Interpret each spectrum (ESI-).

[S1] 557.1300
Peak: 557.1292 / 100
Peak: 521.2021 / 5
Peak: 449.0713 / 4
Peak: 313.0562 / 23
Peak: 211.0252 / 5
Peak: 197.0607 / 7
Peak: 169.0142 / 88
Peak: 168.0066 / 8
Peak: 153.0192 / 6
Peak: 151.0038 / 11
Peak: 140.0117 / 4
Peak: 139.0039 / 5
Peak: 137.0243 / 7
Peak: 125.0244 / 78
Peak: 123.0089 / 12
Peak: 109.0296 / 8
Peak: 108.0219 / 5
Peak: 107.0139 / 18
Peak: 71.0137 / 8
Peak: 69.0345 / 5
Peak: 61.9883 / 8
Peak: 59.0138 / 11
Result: Ion C27H25O13-, likely [M-H]- of C27H26O13; structure open. (p = 1.00). Collision energy 27.5.
Fragment ions: 59.0138 C2H3O2- | 69.0345 C4H5O- | 71.0137 C3H3O2- | 109.0296 C6H5O2- | 125.0244 C6H5O3- | 137.0243 C7H5O3- | 153.0192 C7H5O4- | 169.0142 C7H5O5- | 197.0607 C13H9O2- | 211.0252 C9H7O6- | 313.0562 C13H13O9- | 557.1292 C27H25O13- (precursor)

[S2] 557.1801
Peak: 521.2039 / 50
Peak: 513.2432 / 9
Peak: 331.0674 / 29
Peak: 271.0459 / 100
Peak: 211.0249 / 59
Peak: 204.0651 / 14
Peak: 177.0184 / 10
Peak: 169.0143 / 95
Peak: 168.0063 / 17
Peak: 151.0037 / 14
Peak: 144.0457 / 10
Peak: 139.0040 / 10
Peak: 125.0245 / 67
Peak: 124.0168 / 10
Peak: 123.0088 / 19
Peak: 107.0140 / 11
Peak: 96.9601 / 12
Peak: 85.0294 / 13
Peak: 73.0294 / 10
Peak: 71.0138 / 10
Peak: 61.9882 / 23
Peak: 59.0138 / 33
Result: Composition C26H34ClO11-; not identified further. (p = 0.95). Collision energy 27.5.
Fragment ions: 59.0138 C2H3O2- | 71.0138 C3H3O2- | 73.0294 C3H5O2- | 85.0294 C4H5O2- | 125.0245 C6H5O3- | 168.0063 C7H4O5-• | 169.0143 C7H5O5- | 211.0249 C9H7O6- | 271.0459 C11H11O8- | 331.0674 C13H15O10- | 521.2039 C26H33O11- (loss of HCl)

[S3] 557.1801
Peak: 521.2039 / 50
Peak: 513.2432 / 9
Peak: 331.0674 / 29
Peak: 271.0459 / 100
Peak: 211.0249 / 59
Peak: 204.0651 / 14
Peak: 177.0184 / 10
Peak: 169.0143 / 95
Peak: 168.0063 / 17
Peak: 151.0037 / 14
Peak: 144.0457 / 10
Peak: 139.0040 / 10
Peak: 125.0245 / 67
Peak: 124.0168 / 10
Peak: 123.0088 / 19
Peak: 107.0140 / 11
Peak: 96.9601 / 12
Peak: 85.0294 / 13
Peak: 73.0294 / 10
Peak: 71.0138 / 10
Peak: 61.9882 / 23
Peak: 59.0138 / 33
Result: Composition C26H34ClO11-; not identified further. (p = 0.95). Collision energy 27.5.
Fragment ions: 59.0138 C2H3O2- | 71.0138 C3H3O2- | 73.0294 C3H5O2- | 85.0294 C4H5O2- | 125.0245 C6H5O3- | 168.0063 C7H4O5-• | 169.0143 C7H5O5- | 211.0249 C9H7O6- | 271.0459 C11H11O8- | 331.0674 C13H15O10- | 521.2039 C26H33O11- (loss of HCl)

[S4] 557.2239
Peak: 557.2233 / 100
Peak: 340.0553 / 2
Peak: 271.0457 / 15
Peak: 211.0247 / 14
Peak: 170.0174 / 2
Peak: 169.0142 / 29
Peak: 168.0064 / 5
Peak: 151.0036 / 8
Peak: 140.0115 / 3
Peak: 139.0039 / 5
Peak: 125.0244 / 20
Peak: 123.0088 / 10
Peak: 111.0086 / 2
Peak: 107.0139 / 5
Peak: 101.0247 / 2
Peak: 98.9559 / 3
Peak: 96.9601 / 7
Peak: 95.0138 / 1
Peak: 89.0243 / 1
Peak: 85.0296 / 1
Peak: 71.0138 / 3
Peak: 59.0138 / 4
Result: Level 3: related to the [M-H]- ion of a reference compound, CC1=CC(=O)CC(C)(C)C1CCC(C)OC1OC(COC(=O)c2cc(O)c(O)c(O)c2)C(O)C(O)C1O, with +H2O2 (+34.0055 Da). (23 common, 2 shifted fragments) That gives C26H38O13 ([M-H]-). The link is tentative. Collision energy 27.5.
Fragment ions: 59.0138 C2H3O2- | 71.0138 C3H3O2- | 85.0296 C4H5O2- | 89.0243 C3H5O3- | 95.0138 C5H3O2- | 101.0247 C4H5O3- | 111.0086 C5H3O3- | 125.0244 C6H5O3- | 140.0115 C6H4O4-• | 168.0064 C7H4O5-• | 169.0142 C7H5O5- | 211.0247 C9H7O6- | 557.2233 C26H37O13- (precursor)

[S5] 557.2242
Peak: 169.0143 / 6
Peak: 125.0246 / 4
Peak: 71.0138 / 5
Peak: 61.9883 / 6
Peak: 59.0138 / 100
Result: Tentative composition C26H37O13-. (p = 0.68). Collision energy 27.5.
Fragment ions: 59.0138 C2H3O2- | 71.0138 C3H3O2- | 125.0246 C6H5O3- | 169.0143 C7H5O5-

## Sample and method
Source given for the study: Calliandra haematocephala
Instrument: Q Exactive
Title: Reference metabolome of Calliandra haematocephala, several tissues, redundant spectra removed
